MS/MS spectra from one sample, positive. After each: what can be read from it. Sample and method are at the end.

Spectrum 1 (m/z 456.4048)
85.0292 (61, C4H5O2+), 144.1015 (14, C7H14NO2+), 339.3261 (21, C22H43O2+), 397.3307 (22, C24H45O4+ (loss of C3H9N)), 456.4039 (100, C27H54NO4+ (precursor))
Result: The ion is C27H54NO4+. Class: Fatty Acyls. Confidence 0.99. Retention 8.1 min.

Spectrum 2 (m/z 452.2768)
83.0884 (4), 95.0870 (4), 97.1020 (3), 104.1069 (4, C5H14NO+), 109.1023 (3), 135.1181 (5), 137.1346 (3), 149.1322 (4), 155.0080 (7), 173.0186 (3), 184.0740 (5), 202.1062 (4), 216.0634 (4), 237.2185 (4), 280.2625 (15, C18H34NO+), 281.2664 (3), 311.2574 (100, C19H35O3+), 312.2614 (33), 313.2609 (3)
Result: The ion is C21H43NO7P+. Class: Glycerophospholipids. Confidence 1.00. Retention 6.0 min.

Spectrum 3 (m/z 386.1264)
105.0705 (5, C8H9+), 106.0638 (4), 108.0451 (11, C6H6NO+), 125.0566 (9), 133.0735 (4), 156.0110 (5, C6H6NO2S+), 202.0967 (4, C11H12N3O+), 215.0929 (12, C11H11N4O+), 229.1074 (100, C12H13N4O+), 230.1138 (54), 231.1232 (48, C12H15N4O+), 232.1298 (6), 293.0707 (7, C12H13N4O3S+ (loss of C6H7N)), 305.1288 (4), 320.1489 (8), 386.1281 (66, C18H20N5O3S+ (precursor))
Result: Likely formula C18H19N5O3S ([M+H]+, ion C18H20N5O3S+). Class: Benzene and substituted derivatives. Confidence 0.98. Retention 5.3 min.
Candidates for C18H19N5O3S [M+H]+, with the chance of each: Nc1ccc(S(=O)(=O)Nc2nc3ccccc3nc2N2CCOCC2)cc1: 0.11; none of these: 0.89

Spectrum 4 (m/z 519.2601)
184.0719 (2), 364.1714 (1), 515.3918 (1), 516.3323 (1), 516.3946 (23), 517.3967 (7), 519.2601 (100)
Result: Unknown. Retention 8.4 min.

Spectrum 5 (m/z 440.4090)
62.0646 (1), 84.0832 (1), 85.0664 (4), 102.0922 (10, C5H12NO+), 123.1171 (5, C9H15+), 124.1205 (1), 128.1073 (2), 184.0700 (1), 184.1690 (2), 239.2352 (1), 283.2618 (60), 284.2652 (14), 285.2705 (1), 300.2383 (1), 300.2890 (19, C18H38NO2+), 301.2921 (3), 313.2716 (1), 340.2216 (1), 340.3201 (100, C21H42NO2+), 341.3244 (28), 342.3251 (3), 366.3372 (2), 384.3498 (2), 440.4091 (58, C27H54NO3+ (precursor))
Result: Likely formula C27H53NO3 ([M+H]+, ion C27H54NO3+). Confidence 0.94. Retention 7.2 min.
Candidates for C27H53NO3 [M+H]+, with the chance of each: CCCCCCCCCCCCCCCC(=O)OCCN1C(C)(C)CC(O)CC1(C)C (in silico): 0.20; none of these: 0.80

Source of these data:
Source: Mus musculus
Mass spectrometer: impact
Preparation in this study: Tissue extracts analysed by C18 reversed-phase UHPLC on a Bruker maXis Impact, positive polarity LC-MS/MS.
This injection: material: cervix; method: C18 RP-UHPLC positive maXis Impact; treatment: GBS colonization
Keywords: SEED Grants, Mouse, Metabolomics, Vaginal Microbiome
